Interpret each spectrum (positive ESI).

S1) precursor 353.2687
81.0705 ... 832 = C6H9+ / 83.0862 ... 394 = C6H11+ / 89.0602 ... 353 / 93.0704 ... 351 = C7H9+ / 95.0860 ... 999 = C7H11+ / 107.0859 ... 316 = C8H11+ / 109.1015 ... 859 = C8H13+ / 121.1014 ... 432 = C9H13+ / 135.1168 ... 394 = C10H15+ / 153.1274 ... 413 = C10H17O+ /
169.1586 ... 471 = C11H21O+ loss of C10H16O3 / 182.1176 ... 592 / 183.1379 ... 933 = C11H19O2+ loss of C10H18O2 / 200.1281 ... 654 / 251.2368 ... 531 = C17H31O+ loss of C4H6O3 / 279.2317 ... 343 = C18H31O2+ loss of C3H6O2 / 312.2532 ... 522 / 353.2686 ... 543 = C21H37O4+ precursor
Result: The ion is C21H37O4+. (p = 1.00). Eluted at 5.3 min.

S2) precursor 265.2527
81.0705 ... 460 = C6H9+ loss of C12H24O / 83.0861 ... 374 = C6H11+ loss of C12H22O / 85.0289 ... 139 / 93.0703 ... 168 = C7H9+ loss of C11H24O / 95.0860 ... 553 = C7H11+ loss of C11H22O / 97.0654 ... 110 = C6H9O+ loss of C12H24 / 97.1017 ... 395 = C7H13+ loss of C11H20O / 98.9847 ... 182 / 107.0860 ... 176 = C8H11+ loss of C10H22O / 109.1015 ... 325 = C8H13+ loss of C10H20O /
111.0809 ... 122 = C7H11O+ loss of C11H22 / 111.1172 ... 167 = C8H15+ loss of C10H18O / 121.1014 ... 299 = C9H13+ loss of C9H20O / 123.1171 ... 186 = C9H15+ loss of C9H18O / 135.1169 ... 292 = C10H15+ loss of C8H18O / 149.1324 ... 192 = C11H17+ loss of C7H16O / 247.2420 ... 430 = C18H31+ loss of H2O / 265.2523 ... 999 = C18H33O+ precursor
Result: The ion is C18H33O+. Class: Fatty Acyls. (p = 1.00). Eluted at 5.7 min.

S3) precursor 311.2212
79.0548 ... 350 = C6H7+ / 81.0705 ... 842 = C6H9+ / 83.0861 ... 429 = C6H11+ / 93.0704 ... 548 = C7H9+ / 95.0859 ... 999 = C7H11+ / 99.0445 ... 904 = C5H7O2+ / 99.0808 ... 429 = C6H11O+ / 107.0859 ... 617 = C8H11+ / 109.1015 ... 586 = C8H13+ / 119.0857 ... 425 = C9H11+ loss of C9H20O4 /
121.1015 ... 492 = C9H13+ loss of C9H18O4 / 123.0804 ... 382 / 125.0976 ... 714 / 133.1011 ... 452 = C10H13+ loss of C8H18O4 / 151.1135 ... 368 / 275.2046 ... 399 / 277.2202 ... 366 / 293.2109 ... 484 = C18H29O3+ loss of H2O
Result: The ion is C18H31O4+. (p = 1.00). Eluted at 4.8 min.
Possible structures for C18H30O4 [M+H]+ (probability): Sterebin A, CC(=O)C=CC1C(C)(O)C(O)C(O)C2C(C)(C)CCCC21C: 10%; something else: 90%

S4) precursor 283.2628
81.0705 ... 804 / 83.0861 ... 971 / 85.1017 ... 584 / 93.0704 ... 406 / 95.0860 ... 999 = C7H11+ loss of C11H24O2 / 97.0653 ... 441 = C6H9O+ loss of C12H26O / 97.1016 ... 899 = C7H13+ loss of C11H22O2 / 107.0859 ... 544 = C8H11+ loss of C10H24O2 / 109.1015 ... 637 = C8H13+ loss of C10H22O2 / 111.0808 ... 345 = C7H11O+ loss of C11H24O /
111.1171 ... 373 = C8H15+ loss of C10H20O2 / 121.1014 ... 715 = C9H13+ loss of C9H22O2 / 135.1169 ... 760 = C10H15+ loss of C8H20O2 / 149.1324 ... 605 = C11H17+ loss of C7H18O2 / 163.1480 ... 496 / 247.2418 ... 746 = C18H31+ loss of 2 H2O / 265.2524 ... 375 = C18H33O+ loss of H2O / 283.2629 ... 482 = C18H35O2+ precursor
Result: Level 3: C18H34O2 | [M+H]+ | FA 18:1 or isomer. Compound class: fatty acid. Eluted at 5.6 min.

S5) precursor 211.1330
81.0340 ... 999 = C5H5O+ loss of C7H14O2 / 81.0705 ... 426 = C6H9+ loss of C6H10O3 / 83.0497 ... 421 = C5H7O+ loss of C7H12O2 / 83.0860 ... 581 = C6H11+ loss of C6H8O3 / 85.0653 ... 335 = C5H9O+ loss of C7H10O2 / 93.0703 ... 324 = C7H9+ loss of C5H10O3 / 95.0495 ... 540 = C6H7O+ loss of C6H12O2 / 99.0445 ... 536 = C5H7O2+ loss of C7H12O / 105.0338 ... 349 = C7H5O+ loss of C5H14O2 / 105.0713 ... 348 /
119.0858 ... 370 = C9H11+ loss of C3H8O3 / 133.1012 ... 444 = C10H13+ loss of C2H6O3 / 147.1167 ... 379 = C11H15+ loss of CH2O2 + H2O / 149.0597 ... 609 = C9H9O2+ loss of C3H10O / 153.0910 ... 403 = C9H13O2+ loss of C3H6O / 175.1116 ... 513 = C12H15O+ loss of 2 H2O / 193.1222 ... 938 = C12H17O2+ loss of H2O / 211.1329 ... 455 = C12H19O3+ precursor
Result: The ion is C12H19O3+. (p = 1.00). Eluted at 4.1 min.

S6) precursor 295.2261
79.0548 ... 332 = C6H7+ / 81.0705 ... 759 = C6H9+ / 83.0861 ... 401 = C6H11+ / 93.0704 ... 583 = C7H9+ / 95.0860 ... 699 = C7H11+ / 97.1016 ... 396 = C7H13+ loss of C11H18O3 / 99.0809 ... 433 = C6H11O+ loss of C12H20O2 / 107.0858 ... 519 = C8H11+ loss of C10H20O3 / 109.1015 ... 520 = C8H13+ loss of C10H18O3 / 111.0807 ... 329 = C7H11O+ loss of C11H20O2 /
121.1013 ... 448 = C9H13+ loss of C9H18O3 / 125.0962 ... 374 / 133.0648 ... 372 = C9H9O+ loss of C9H22O2 / 133.1012 ... 436 = C10H13+ loss of C8H18O3 / 135.1168 ... 365 = C10H15+ loss of C8H16O3 / 151.1118 ... 350 = C10H15O+ loss of C8H16O2 / 277.2158 ... 999 = C18H29O2+ loss of H2O / 295.2263 ... 633 = C18H31O3+ precursor
Result: The ion is C18H31O3+. (p = 1.00). Eluted at 5.0 min.

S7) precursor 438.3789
83.0861 ... 24 / 85.1017 ... 136 = C6H13+ / 89.0603 ... 999 / 90.0635 ... 44 / 97.1016 ... 29 / 111.1173 ... 20 / 133.0860 ... 586 / 134.0893 ... 47 / 151.0965 ... 47 = C6H15O4+ / 177.1121 ... 115 /
195.1228 ... 40 / 239.1488 ... 344 = C10H23O6+ loss of C13H29N / 240.1522 ... 53 / 271.2629 ... 29 / 421.3522 ... 187 = C23H49O6+ loss of NH3 / 422.3559 ... 61
Result: Likely formula C23H48O6 ([M+NH4]+, ion C23H52NO6+). Class: Organooxygen compounds. (p = 0.99). Eluted at 5.7 min.
Possible structures for C23H48O6 [M+NH4]+ (probability): 2-[2-[2-[2-(2-tridecoxyethoxy)ethoxy]ethoxy]ethoxy]ethanol, CCCCCCCCCCCCCOCCOCCOCCOCCOCCO: 30%; something else: 70%

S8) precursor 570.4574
85.1017 ... 130 = C6H13+ / 87.0446 ... 44 = C4H7O2+ / 89.0602 ... 999 = C4H9O2+ / 90.0635 ... 52 / 117.0912 ... 42 = C6H13O2+ / 133.0860 ... 708 = C6H13O3+ / 134.0893 ... 50 / 177.1120 ... 230 = C8H17O4+ / 183.2108 ... 29 = C13H27+ / 221.1381 ... 42 = C10H21O5+ /
271.2627 ... 33 = C17H35O2+ / 283.1746 ... 30 = C12H27O7+ / 315.2889 ... 26 / 327.2012 ... 27 = C14H31O8+ / 371.2271 ... 179 = C16H35O9+ loss of C13H29N / 372.2308 ... 34 / 553.4308 ... 62 = C29H61O9+ loss of NH3 / 554.4344 ... 28
Result: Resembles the [M+NH4]+ spectrum of Polidocanol (CCCCCCCCCCCCOCCOCCOCCOCCOCCOCCOCCOCCOCCO, m/z 600.4681); the precursor differs by -CH2O. Likely C29H60O9, observed as [M+NH4]+. The scaffold is a hypothesis. Eluted at 5.6 min.

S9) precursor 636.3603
83.0861 ... 208 = C6H11+ / 87.0455 ... 258 / 89.0603 ... 999 = C4H9O2+ / 95.0871 ... 150 / 97.1016 ... 353 = C7H13+ / 107.0871 ... 195 / 123.0806 ... 255 / 125.0963 ... 524 / 133.0860 ... 505 = C6H13O3+ / 151.0773 ... 253 /
177.1146 ... 165 = C11H15NO+• / 189.1123 ... 442 = C9H17O4+ / 227.1276 ... 908 = C12H19O4+ / 228.1346 ... 151 / 245.1423 ... 325 = C15H19NO2+• / 413.2167 ... 248 = C21H33O8+ / 415.2409 ... 202 / 431.2276 ... 185 = C21H35O9+
Result: The ion is C30H54NO13+. (p = 0.95). Eluted at 4.5 min.

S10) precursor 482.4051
85.1017 ... 280 = C6H13+ / 89.0602 ... 999 / 90.0635 ... 52 / 97.1016 ... 32 / 99.1172 ... 47 = C7H15+ / 111.1171 ... 32 / 113.1327 ... 36 / 133.0860 ... 668 / 134.0893 ... 53 / 177.1121 ... 214 /
183.2107 ... 33 / 195.1226 ... 41 = C8H19O5+ / 239.1487 ... 39 / 271.2627 ... 36 / 283.1749 ... 270 = C12H27O7+ loss of C13H29N / 284.1782 ... 49 / 465.3784 ... 238 = C25H53O7+ loss of NH3 / 466.3819 ... 91
Result: Likely formula C25H52O7 ([M+NH4]+, ion C25H56NO7+). Class: Organooxygen compounds. (p = 0.99). Eluted at 5.6 min.
Possible structures for C25H52O7 [M+NH4]+ (probability): CCCCCCCCCCCCCOCCOCCOCCOCCOCCOCCO: 30%; CC(C)CCCCCCCCCCOCCOCCOCCOCCOCCOCCO: 9%; something else: 61%

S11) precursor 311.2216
81.0705 ... 98 = C6H9+ / 83.0861 ... 56 = C6H11+ / 93.0704 ... 60 = C7H9+ / 95.0860 ... 108 = C7H11+ / 97.1017 ... 63 = C7H13+ / 99.0809 ... 75 = C6H11O+ / 107.0859 ... 60 = C8H11+ / 109.1015 ... 66 = C8H13+ / 121.1013 ... 50 = C9H13+ loss of C9H18O4 / 125.0962 ... 61 /
133.1013 ... 37 / 211.0965 ... 40 / 247.2056 ... 39 / 275.2008 ... 76 = C18H27O2+ loss of 2 H2O / 277.2160 ... 39 / 293.2110 ... 999 = C18H29O3+ loss of H2O / 294.2144 ... 240 / 295.2251 ... 61
Result: The ion is C18H31O4+. (p = 1.00). Eluted at 5.2 min.

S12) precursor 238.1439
81.0704 ... 32 / 89.0602 ... 23 / 93.0705 ... 21 / 95.0494 ... 24 / 95.0861 ... 28 / 105.0338 ... 133 = C7H5O+ loss of C6H15NO2 / 107.0858 ... 28 / 109.0650 ... 56 = C7H9O+ loss of C6H11NO2 / 109.1015 ... 36 / 119.0858 ... 24 /
123.0806 ... 22 / 136.1120 ... 39 / 137.0959 ... 51 = C9H13O+ loss of C4H7NO2 / 163.0753 ... 119 = C10H11O2+ loss of C3H9NO / 178.1225 ... 999 = C11H16NO+ loss of C2H4O2 / 179.1260 ... 144 / 221.1539 ... 22 / 238.1435 ... 849 = C13H20NO3+ precursor
Result: The ion is C13H20NO3+. (p = 1.00). Eluted at 4.1 min.

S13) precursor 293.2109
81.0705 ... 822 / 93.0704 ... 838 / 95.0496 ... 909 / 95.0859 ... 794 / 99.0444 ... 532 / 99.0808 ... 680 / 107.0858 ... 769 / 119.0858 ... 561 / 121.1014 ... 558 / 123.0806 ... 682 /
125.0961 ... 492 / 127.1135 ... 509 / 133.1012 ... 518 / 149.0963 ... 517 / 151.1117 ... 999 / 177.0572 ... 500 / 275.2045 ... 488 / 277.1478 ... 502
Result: No confident match or formula. Eluted at 4.2 min.

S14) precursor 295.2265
81.0705 ... 214 = C6H9+ / 85.0290 ... 80 = C4H5O2+ / 93.0703 ... 124 = C7H9+ / 95.0860 ... 182 = C7H11+ / 99.0809 ... 106 = C6H11O+ loss of C12H20O2 / 105.0701 ... 78 = C8H9+ loss of C10H22O3 / 107.0859 ... 131 = C8H11+ loss of C10H20O3 / 109.1015 ... 150 = C8H13+ loss of C10H18O3 / 121.1014 ... 130 = C9H13+ loss of C9H18O3 / 125.0961 ... 77 /
133.0648 ... 999 = C9H9O+ loss of C9H22O2 / 133.1011 ... 76 = C10H13+ loss of C8H18O3 / 135.1170 ... 76 = C10H15+ loss of C8H16O3 / 139.1117 ... 81 = C9H15O+ loss of C9H16O2 / 151.1117 ... 105 = C10H15O+ loss of C8H16O2 / 221.1166 ... 108 / 277.2203 ... 179 / 279.2359 ... 143
Result: Ion formula probably C18H31O3+. (p = 0.80). Eluted at 4.9 min.

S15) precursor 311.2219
81.0704 ... 391 = C6H9+ / 93.0703 ... 337 = C7H9+ / 95.0496 ... 256 = C6H7O+ / 95.0860 ... 644 = C7H11+ / 99.0808 ... 504 = C6H11O+ / 107.0859 ... 379 = C8H11+ / 109.1015 ... 475 = C8H13+ / 119.0858 ... 318 = C9H11+ loss of C9H20O4 / 121.1014 ... 286 = C9H13+ loss of C9H18O4 / 125.0962 ... 348 /
133.1013 ... 331 = C10H13+ loss of C8H18O4 / 139.1118 ... 386 = C9H15O+ loss of C9H16O3 / 151.1117 ... 453 = C10H15O+ loss of C8H16O3 / 155.1065 ... 405 = C9H15O2+ loss of C9H16O2 / 177.1273 ... 264 = C12H17O+ loss of C6H14O3 / 179.1064 ... 289 = C11H15O2+ loss of C7H16O2 / 275.2050 ... 633 / 293.2104 ... 999 = C18H29O3+ loss of H2O
Result: The ion is C18H31O4+. (p = 0.99). Eluted at 4.2 min.

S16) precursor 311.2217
81.0704 ... 739 = C6H9+ / 83.0861 ... 418 = C6H11+ / 93.0704 ... 474 = C7H9+ / 95.0860 ... 999 = C7H11+ / 99.0808 ... 353 = C6H11O+ / 107.0860 ... 524 = C8H11+ / 109.1015 ... 696 = C8H13+ / 111.0810 ... 371 = C7H11O+ / 119.0857 ... 309 = C9H11+ loss of C9H20O4 / 121.1014 ... 480 = C9H13+ loss of C9H18O4 /
123.0806 ... 312 / 125.0962 ... 319 / 133.1014 ... 388 = C10H13+ loss of C8H18O4 / 137.0961 ... 354 = C9H13O+ loss of C9H18O3 / 151.1116 ... 338 = C10H15O+ loss of C8H16O3 / 155.1066 ... 377 = C9H15O2+ loss of C9H16O2 / 275.2003 ... 442 = C18H27O2+ loss of 2 H2O / 293.2111 ... 927 = C18H29O3+ loss of H2O
Result: The ion is C18H31O4+. (p = 1.00). Eluted at 5.0 min.

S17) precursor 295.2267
81.0704 ... 428 = C6H9+ / 93.0704 ... 358 = C7H9+ / 95.0859 ... 487 = C7H11+ / 99.0808 ... 288 = C6H11O+ loss of C12H20O2 / 107.0858 ... 390 = C8H11+ loss of C10H20O3 / 109.1014 ... 282 = C8H13+ loss of C10H18O3 / 121.1028 ... 509 / 123.0806 ... 255 / 125.0599 ... 259 = C7H9O2+ loss of C11H22O / 125.0977 ... 524 /
127.1117 ... 297 = C8H15O+ loss of C10H16O2 / 135.1185 ... 248 / 163.1117 ... 223 = C11H15O+ loss of C7H16O2 / 177.1637 ... 228 = C13H21+ loss of C5H10O3 / 191.1094 ... 245 / 209.1170 ... 999 = C12H17O3+ loss of C6H14 / 211.0785 ... 837 / 277.2207 ... 453
Result: Likely formula C18H30O3 ([M+H]+, ion C18H31O3+). (p = 0.97). Eluted at 4.4 min.

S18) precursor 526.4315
83.0861 ... 35 / 85.1017 ... 280 = C6H13+ / 87.0446 ... 46 = C4H7O2+ / 89.0602 ... 999 / 90.0635 ... 42 / 97.1016 ... 37 / 99.1172 ... 44 = C7H15+ / 111.1171 ... 46 = C8H15+ / 113.1327 ... 37 / 117.0912 ... 55 = C6H13O2+ /
133.0860 ... 734 / 134.0893 ... 47 / 177.1120 ... 223 / 221.1381 ... 44 / 315.2891 ... 41 / 327.2009 ... 158 = C14H31O8+ loss of C13H29N / 509.4050 ... 171 = C27H57O8+ loss of NH3 / 510.4081 ... 70
Result: Likely formula C27H56O8 ([M+NH4]+, ion C27H60NO8+). (p = 0.95). Eluted at 5.5 min.
Possible structures for C27H56O8 [M+NH4]+ (probability): CCCCCCCCCCCCCOCCOCCOCCOCCOCCOCCOCCO: 19%; CCCCCCCCCCCC(C)OCCOCCOCCOCCOCCOCCOCCO (in silico): 10%; something else: 71%

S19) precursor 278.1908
81.0705 ... 121 = C6H9+ loss of C14H15N / 84.0814 ... 85 = C5H10N+ loss of C15H14 / 91.0547 ... 315 = C7H7+ loss of C13H17N / 93.0714 ... 76 / 95.0860 ... 109 = C7H11+ loss of C13H13N / 105.0702 ... 284 = C8H9+ loss of C12H15N / 107.0870 ... 87 / 109.0653 ... 77 / 109.1016 ... 74 = C8H13+ loss of C12H11N / 117.0701 ... 251 = C9H9+ loss of C11H15N /
133.1012 ... 64 = C10H13+ loss of C10H11N / 149.0253 ... 230 / 155.0856 ... 79 = C12H11+ loss of C8H13N / 191.0859 ... 120 = C15H11+ loss of C5H13N / 219.0569 ... 144 / 233.1326 ... 380 = C18H17+ loss of C2H7N / 234.1357 ... 102 / 278.1901 ... 999 = C20H24N+ precursor
Result: The ion is C20H24N+. (p = 1.00). Eluted at 4.2 min.

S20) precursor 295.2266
81.0705 ... 227 = C6H9+ / 93.0704 ... 172 = C7H9+ / 95.0860 ... 223 = C7H11+ / 97.1017 ... 123 = C7H13+ loss of C11H18O3 / 99.0808 ... 250 = C6H11O+ loss of C12H20O2 / 107.0870 ... 190 / 109.1016 ... 193 = C8H13+ loss of C10H18O3 / 119.0858 ... 117 = C9H11+ loss of C9H20O3 / 121.1014 ... 168 = C9H13+ loss of C9H18O3 / 123.0807 ... 117 /
125.0962 ... 166 / 133.0648 ... 999 = C9H9O+ loss of C9H22O2 / 133.1029 ... 114 / 135.1168 ... 135 = C10H15+ loss of C8H16O3 / 151.1117 ... 222 = C10H15O+ loss of C8H16O2 / 179.1066 ... 122 = C11H15O2+ loss of C7H16O / 195.1045 ... 122 / 277.2208 ... 272
Result: The ion is C18H31O3+. (p = 1.00). Eluted at 4.7 min.

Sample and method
Source given for the study: environmental samples
Mass spectrometer: Q Exactive
Study design: The design compares surface locations and body sites by untargeted metabolomics.
Preparation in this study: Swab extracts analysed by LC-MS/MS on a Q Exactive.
Material: car surface swab
Area: driver
Title: MS Human habitat Group 3
